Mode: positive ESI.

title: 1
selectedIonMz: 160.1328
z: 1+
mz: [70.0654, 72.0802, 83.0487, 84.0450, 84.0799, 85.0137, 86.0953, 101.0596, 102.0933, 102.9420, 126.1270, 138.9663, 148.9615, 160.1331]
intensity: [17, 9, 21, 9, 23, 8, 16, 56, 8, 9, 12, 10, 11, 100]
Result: Ion formula C8H18NO2+; adduct and structure open. Retention 0.3 min.
Fragment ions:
160.1331 = precursor
101.0596 = C5H9O2+
86.0953 = C5H12N+
84.0799 = C5H10N+
84.0450 = C4H6NO+
83.0487 = C5H7O+
72.0802 = C4H10N+
70.0654 = C4H8N+

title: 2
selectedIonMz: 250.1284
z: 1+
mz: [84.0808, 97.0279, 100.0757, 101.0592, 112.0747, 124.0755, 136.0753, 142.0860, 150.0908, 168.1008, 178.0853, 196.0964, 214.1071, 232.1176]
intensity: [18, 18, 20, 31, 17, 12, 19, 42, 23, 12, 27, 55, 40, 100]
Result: Ion C10H20NO6+, likely [M+H]+ of C10H19NO6; structure open. Retention 0.3 min.
Candidates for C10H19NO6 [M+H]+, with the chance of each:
O=C(O)CCCCNCC1(O)OCC(O)C1O (0.15)
O=C(O)CCCCNCC(=O)C(O)C(O)CO (in silico) (0.08)
none of these (0.77)
Fragment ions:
232.1176 = C10H18NO5+
214.1071 = C10H16NO4+
196.0964 = C10H14NO3+
178.0853 = C10H12NO2+
168.1008 = C9H14NO2+
150.0908 = C9H12NO+
142.0860 = C7H12NO2+
136.0753 = C8H10NO+
124.0755 = C7H10NO+
112.0747 = C6H10NO+
101.0592 = C5H9O2+
100.0757 = C5H10NO+
97.0279 = C5H5O2+
84.0808 = C5H10N+

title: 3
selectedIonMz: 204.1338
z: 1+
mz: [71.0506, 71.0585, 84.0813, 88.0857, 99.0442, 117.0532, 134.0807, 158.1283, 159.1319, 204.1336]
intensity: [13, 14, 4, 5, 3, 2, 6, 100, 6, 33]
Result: Ion C8H18N3O3+, likely [M+H]+ of C8H17N3O3; structure open. Retention 0.4 min.
Fragment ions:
204.1336 = precursor
158.1283 = C7H16N3O+
134.0807 = C5H12NO3+
88.0857 = C3H10N3+
71.0585 = C3H7N2+

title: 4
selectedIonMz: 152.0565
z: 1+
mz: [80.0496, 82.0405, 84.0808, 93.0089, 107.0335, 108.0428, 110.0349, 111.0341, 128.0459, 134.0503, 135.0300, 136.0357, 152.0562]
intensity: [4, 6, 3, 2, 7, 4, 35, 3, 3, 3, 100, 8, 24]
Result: C5H5N5O, seen as [M+H]+. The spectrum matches guanine, Nc1nc(O)c2[nH]cnc2n1 (MSI level 2). The spectrum does not separate it from Isoguanine (Nc1nc(=O)[nH]c2nc[nH]c12). Retention 0.5 min.
Fragment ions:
152.0562 = precursor
135.0300 = C5H3N4O+
110.0349 = C4H4N3O+

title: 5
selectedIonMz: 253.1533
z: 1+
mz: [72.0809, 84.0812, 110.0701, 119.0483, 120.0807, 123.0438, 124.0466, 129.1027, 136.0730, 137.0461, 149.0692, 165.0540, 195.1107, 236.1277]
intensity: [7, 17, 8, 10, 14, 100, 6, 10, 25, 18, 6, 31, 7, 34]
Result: Ion C13H21N2O3+, likely [M+H]+ of C13H20N2O3; structure open. Retention 0.6 min.
Candidates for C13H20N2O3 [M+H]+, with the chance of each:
N-(4-aminobutyl)-3-(3,4-dihydroxyphenyl)propanimidic acid, NCCCCNC(=O)CCc1ccc(O)c(O)c1 (0.53)
none of these (0.47)
Fragment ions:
236.1277 = C13H18NO3+
195.1107 = C10H15N2O2+
165.0540 = C9H9O3+
149.0692 = C8H9N2O+
136.0730 = C8H10NO+
129.1027 = C6H13N2O+
123.0438 = C7H7O2+
120.0807 = C8H10N+
119.0483 = C8H7O+
84.0812 = C5H10N+
72.0809 = C4H10N+

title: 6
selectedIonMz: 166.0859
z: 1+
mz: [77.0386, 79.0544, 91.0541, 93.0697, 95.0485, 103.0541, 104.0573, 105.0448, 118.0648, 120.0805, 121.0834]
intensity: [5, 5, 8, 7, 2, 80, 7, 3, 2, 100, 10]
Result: C9H11NO2, seen as [M+H]+. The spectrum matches Phenylalanine, NC(Cc1ccccc1)C(=O)O (MSI level 2). Retention 0.6 min.
Fragment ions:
120.0805 = C8H10N+ phenylalanine immonium
118.0648 = C8H8N+
103.0541 = C8H7+
95.0485 = C6H7O+
93.0697 = C7H9+ from *Cc1ccccc1
91.0541 = C7H7+ benzyl/tropylium
79.0544 = C6H7+ from *c1ccccc1

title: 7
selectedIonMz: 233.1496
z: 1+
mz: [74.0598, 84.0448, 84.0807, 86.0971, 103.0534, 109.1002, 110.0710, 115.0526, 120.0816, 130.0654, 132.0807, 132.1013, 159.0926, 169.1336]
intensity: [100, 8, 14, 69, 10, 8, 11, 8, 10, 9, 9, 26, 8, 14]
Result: Ion C10H21N2O4+, likely [M+H]+ of C10H20N2O4; structure open. Retention 0.9 min.
Candidates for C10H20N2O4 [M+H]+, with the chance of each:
Thr-Ile, CCC(C)C(NC(=O)C(N)C(C)O)C(=O)O (0.18)
Threonylleucine, CC(C)CC(NC(=O)C(N)C(C)O)C(=O)O (0.06)
none of these (0.76)
Fragment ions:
169.1336 = C9H17N2O+
132.1013 = C6H14NO2+
132.0807 = C9H10N+
130.0654 = C9H8N+
120.0816 = C8H10N+
115.0526 = C9H7+
109.1002 = C8H13+
103.0534 = C8H7+
86.0971 = C5H12N+
84.0807 = C5H10N+
84.0448 = C4H6NO+
74.0598 = C3H8NO+

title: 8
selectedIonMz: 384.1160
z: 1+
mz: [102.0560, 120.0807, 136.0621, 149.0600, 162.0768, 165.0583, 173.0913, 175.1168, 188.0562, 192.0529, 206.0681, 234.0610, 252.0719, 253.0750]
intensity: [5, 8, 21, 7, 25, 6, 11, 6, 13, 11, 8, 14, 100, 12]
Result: C14H17N5O8, [M+H]+: S-N6-succinyladenosine or an isomer (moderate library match). OC(=O)CC(Nc1ncnc2c1ncn2C1OC(CO)C(O)C1O)C(=O)O. Retention 1.2 min.
Fragment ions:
252.0719 = C9H10N5O4+

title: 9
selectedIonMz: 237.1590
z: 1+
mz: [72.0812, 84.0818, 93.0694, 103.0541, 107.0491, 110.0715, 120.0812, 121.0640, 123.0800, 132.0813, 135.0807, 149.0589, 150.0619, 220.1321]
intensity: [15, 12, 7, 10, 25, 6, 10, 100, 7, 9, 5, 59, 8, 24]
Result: Ion C13H21N2O2+, likely [M+H]+ of C13H20N2O2; structure open. Retention 1.5 min.
Candidates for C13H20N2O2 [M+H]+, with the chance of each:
NCCCCNC(=O)CCc1cccc(O)c1 (in silico) (0.17)
N-(4-aminobutyl)-3-(2-hydroxyphenyl)propanamide, NCCCCNC(=O)CCc1ccccc1O (0.05)
none of these (0.78)
Fragment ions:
220.1321 = C13H18NO2+
149.0589 = C9H9O2+
135.0807 = C9H11O+
132.0813 = C9H10N+
123.0800 = C8H11O+
121.0640 = C8H9O+
120.0812 = C8H10N+
107.0491 = C7H7O+
103.0541 = C8H7+
93.0694 = C7H9+
84.0818 = C5H10N+
72.0812 = C4H10N+

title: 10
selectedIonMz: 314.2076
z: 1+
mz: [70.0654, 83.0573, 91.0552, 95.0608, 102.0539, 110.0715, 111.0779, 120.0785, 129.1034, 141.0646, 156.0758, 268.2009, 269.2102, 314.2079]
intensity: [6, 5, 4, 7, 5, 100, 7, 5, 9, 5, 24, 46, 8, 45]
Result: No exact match. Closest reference: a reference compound, CCCCCCCCC(=O)NC(Cc1c[nH]cn1)C(=O)O ([M+H]+ 296.1969), shifted by +18.0106 (+H2O). (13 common, 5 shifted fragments) That gives C15H28N3O4+. Reads as water added: a hydrated form, or a less dehydrated ion of the same compound. The link is tentative. Retention 1.8 min.
Fragment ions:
314.2079 = precursor
268.2009 = C14H26N3O2+
156.0758 = C6H10N3O2+
120.0785 = C8H10N+
110.0715 = C5H8N3+
102.0539 = C4H8NO2+
95.0608 = C5H7N2+
70.0654 = C4H8N+

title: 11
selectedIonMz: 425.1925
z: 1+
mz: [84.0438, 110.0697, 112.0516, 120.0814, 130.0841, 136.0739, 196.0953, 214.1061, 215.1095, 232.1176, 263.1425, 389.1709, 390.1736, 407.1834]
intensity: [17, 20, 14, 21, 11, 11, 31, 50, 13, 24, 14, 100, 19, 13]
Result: Ion C20H29N2O8+, likely [M+H]+ of C20H28N2O8; structure open. Retention 2.2 min.
Candidates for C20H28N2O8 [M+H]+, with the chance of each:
O=C(O)C(Cc1ccccc1)NC(=O)C1CCCN1CC(=O)C(O)C(O)C(O)CO (in silico) (0.18)
O=C(O)C(Cc1ccccc1)NC(=O)C1CCCN1CC1(O)OC(CO)C(O)C1O (in silico) (0.06)
none of these (0.76)
Fragment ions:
407.1834 = C20H27N2O7+
389.1709 = C20H25N2O6+
263.1425 = C19H19O+
232.1176 = C10H18NO5+
214.1061 = C10H16NO4+
196.0953 = C10H14NO3+
136.0739 = C8H10NO+
130.0841 = C6H12NO2+
120.0814 = C8H10N+
84.0438 = C4H6NO+

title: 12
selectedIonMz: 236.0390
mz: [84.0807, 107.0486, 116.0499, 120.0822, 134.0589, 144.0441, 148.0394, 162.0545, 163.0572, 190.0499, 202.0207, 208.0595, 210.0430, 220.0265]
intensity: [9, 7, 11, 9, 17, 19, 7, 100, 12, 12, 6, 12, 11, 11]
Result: Unassigned. Retention 2.5 min.

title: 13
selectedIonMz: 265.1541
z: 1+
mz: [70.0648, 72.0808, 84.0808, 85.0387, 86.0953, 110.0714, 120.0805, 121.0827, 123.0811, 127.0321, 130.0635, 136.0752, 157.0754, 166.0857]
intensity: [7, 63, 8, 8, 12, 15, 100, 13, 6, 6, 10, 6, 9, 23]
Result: Ion C14H21N2O3+, likely [M+H]+ of C14H20N2O3; structure open. Likely class: Carboxylic acids and derivatives. Retention 2.7 min.
Fragment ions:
166.0857 = C9H12NO2+
136.0752 = C8H10NO+
130.0635 = C9H8N+
123.0811 = C8H11O+
120.0805 = C8H10N+
86.0953 = C5H12N+
85.0387 = C3H5N2O+
84.0808 = C5H10N+
72.0808 = C4H10N+
70.0648 = C4H8N+

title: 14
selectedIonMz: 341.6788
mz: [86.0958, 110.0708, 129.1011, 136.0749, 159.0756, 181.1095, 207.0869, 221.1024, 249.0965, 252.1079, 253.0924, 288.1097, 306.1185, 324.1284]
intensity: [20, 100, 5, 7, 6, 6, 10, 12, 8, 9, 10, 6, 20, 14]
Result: Not annotated. Retention 2.7 min.

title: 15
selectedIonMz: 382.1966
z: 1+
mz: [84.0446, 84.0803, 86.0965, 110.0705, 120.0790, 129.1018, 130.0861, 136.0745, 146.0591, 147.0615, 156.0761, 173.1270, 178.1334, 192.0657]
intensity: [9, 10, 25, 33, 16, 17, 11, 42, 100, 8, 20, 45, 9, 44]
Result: Ion C18H28N3O6+, likely [M+H]+ of C18H27N3O6; structure open. Retention 2.9 min.
Fragment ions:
192.0657 = C10H10NO3+
178.1334 = C10H16N3+
173.1270 = C8H17N2O2+
156.0761 = C6H10N3O2+
146.0591 = C9H8NO+
136.0745 = C8H10NO+
130.0861 = C6H12NO2+
129.1018 = C6H13N2O+
120.0790 = C8H10N+
110.0705 = C5H8N3+
86.0965 = C5H12N+
84.0803 = C5H10N+
84.0446 = C4H6NO+

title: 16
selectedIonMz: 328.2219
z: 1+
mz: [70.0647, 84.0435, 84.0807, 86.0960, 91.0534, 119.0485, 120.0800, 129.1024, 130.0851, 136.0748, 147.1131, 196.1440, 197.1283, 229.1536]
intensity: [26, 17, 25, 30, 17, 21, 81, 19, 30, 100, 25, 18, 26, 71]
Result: Ion C16H30N3O4+, likely [M+H]+ of C16H29N3O4; structure open. Retention 3.0 min.
Candidates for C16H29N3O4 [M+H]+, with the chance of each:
Diprotin B, CC(C)CC(NC(=O)C1CCCN1C(=O)C(N)C(C)C)C(=O)O (0.31)
CCC(C)C(NC(=O)C1CCCN1C(=O)C(N)C(C)C)C(=O)O (0.10)
none of these (0.59)
Fragment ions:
229.1536 = C11H21N2O3+
197.1283 = C10H17N2O2+
196.1440 = C10H18N3O+
147.1131 = C6H15N2O2+
136.0748 = C8H10NO+
130.0851 = C6H12NO2+
129.1024 = C6H13N2O+
120.0800 = C8H10N+
119.0485 = C8H7O+
91.0534 = C7H7+
86.0960 = C5H12N+
84.0807 = C5H10N+
84.0435 = C4H6NO+
70.0647 = C4H8N+

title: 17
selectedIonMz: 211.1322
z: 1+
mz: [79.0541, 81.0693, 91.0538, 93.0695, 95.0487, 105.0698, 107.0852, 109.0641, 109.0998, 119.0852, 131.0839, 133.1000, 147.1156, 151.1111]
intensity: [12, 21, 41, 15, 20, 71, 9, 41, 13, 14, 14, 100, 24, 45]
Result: Level 2: Jasmonic acid | C12H18O3 | [M+H]+ | OC(=O)CC1CCC(=O)C1CC=CCC. Retention 3.1 min.
Fragment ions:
151.1111 = C10H15O+ from *C1CCC(=O)C1CC=CCC
147.1156 = C11H15+
133.1000 = C10H13+
131.0839 = C10H11+
119.0852 = C9H11+
109.0998 = C8H13+
109.0641 = C7H9O+
107.0852 = C8H11+
105.0698 = C8H9+
95.0487 = C6H7O+
93.0695 = C7H9+
91.0538 = C7H7+
81.0693 = C6H9+
79.0541 = C6H7+

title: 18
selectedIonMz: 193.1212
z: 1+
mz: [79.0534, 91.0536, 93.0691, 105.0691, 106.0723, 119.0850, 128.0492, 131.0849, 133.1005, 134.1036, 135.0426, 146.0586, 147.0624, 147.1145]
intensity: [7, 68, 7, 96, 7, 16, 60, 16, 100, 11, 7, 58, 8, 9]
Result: Ion formula C12H17O2+; adduct and structure open. Retention 3.1 min.
Candidates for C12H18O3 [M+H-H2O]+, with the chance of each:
Jasmonic acid, CCC=CCC1C(=O)CCC1CC(=O)O (0.12)
none of these (0.88)
Fragment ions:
147.1145 = C11H15+
135.0426 = C8H7O2+
133.1005 = C10H13+
131.0849 = C10H11+
119.0850 = C9H11+
105.0691 = C8H9+
93.0691 = C7H9+
91.0536 = C7H7+
79.0534 = C6H7+

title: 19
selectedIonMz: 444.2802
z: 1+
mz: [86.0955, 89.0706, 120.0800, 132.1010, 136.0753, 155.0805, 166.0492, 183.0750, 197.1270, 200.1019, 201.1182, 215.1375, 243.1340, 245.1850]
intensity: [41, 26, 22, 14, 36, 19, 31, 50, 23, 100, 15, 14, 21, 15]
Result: Ion C20H38N5O6+, likely [M+H]+ of C20H37N5O6; structure open. Retention 3.2 min.
Fragment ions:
245.1850 = C12H25N2O3+
215.1375 = C10H19N2O3+
200.1019 = C8H14N3O3+
197.1270 = C10H17N2O2+
183.0750 = C8H11N2O3+
166.0492 = C8H8NO3+
155.0805 = C7H11N2O2+
136.0753 = C8H10NO+
132.1010 = C6H14NO2+
120.0800 = C8H10N+
89.0706 = C3H9N2O+
86.0955 = C5H12N+

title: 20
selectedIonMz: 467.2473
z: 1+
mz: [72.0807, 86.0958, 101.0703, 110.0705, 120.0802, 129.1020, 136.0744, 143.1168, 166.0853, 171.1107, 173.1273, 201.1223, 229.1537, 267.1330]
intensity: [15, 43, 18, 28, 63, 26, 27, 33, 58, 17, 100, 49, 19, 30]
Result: Ion C22H35N4O7+, likely [M+H]+ of C22H34N4O7; structure open. Retention 3.2 min.
Candidates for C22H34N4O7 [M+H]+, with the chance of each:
CC(C)CC(NC(=O)C(N)CO)C(=O)NC(C(=O)NC(Cc1ccccc1)C(=O)O)C(C)O (in silico) (0.07)
CCC(C)C(NC(=O)C(N)CO)C(=O)NC(C(=O)NC(Cc1ccccc1)C(=O)O)C(C)O (in silico) (0.05)
none of these (0.88)
Fragment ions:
267.1330 = C13H19N2O4+
229.1537 = C11H21N2O3+
201.1223 = C9H17N2O3+
173.1273 = C8H17N2O2+
171.1107 = C8H15N2O2+
166.0853 = C9H12NO2+
143.1168 = C7H15N2O+
136.0744 = C8H10NO+
129.1020 = C6H13N2O+
120.0802 = C8H10N+
110.0705 = C5H8N3+
101.0703 = C4H9N2O+
86.0958 = C5H12N+
72.0807 = C4H10N+

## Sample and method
Sample origin: Mus musculus
MS platform: maXis
Preparation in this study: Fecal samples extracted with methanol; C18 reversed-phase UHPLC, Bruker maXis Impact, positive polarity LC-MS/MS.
Extract: methanol
Method: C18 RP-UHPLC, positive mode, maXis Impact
Material: feces
Study: SEED Mouse Fecal
Accession: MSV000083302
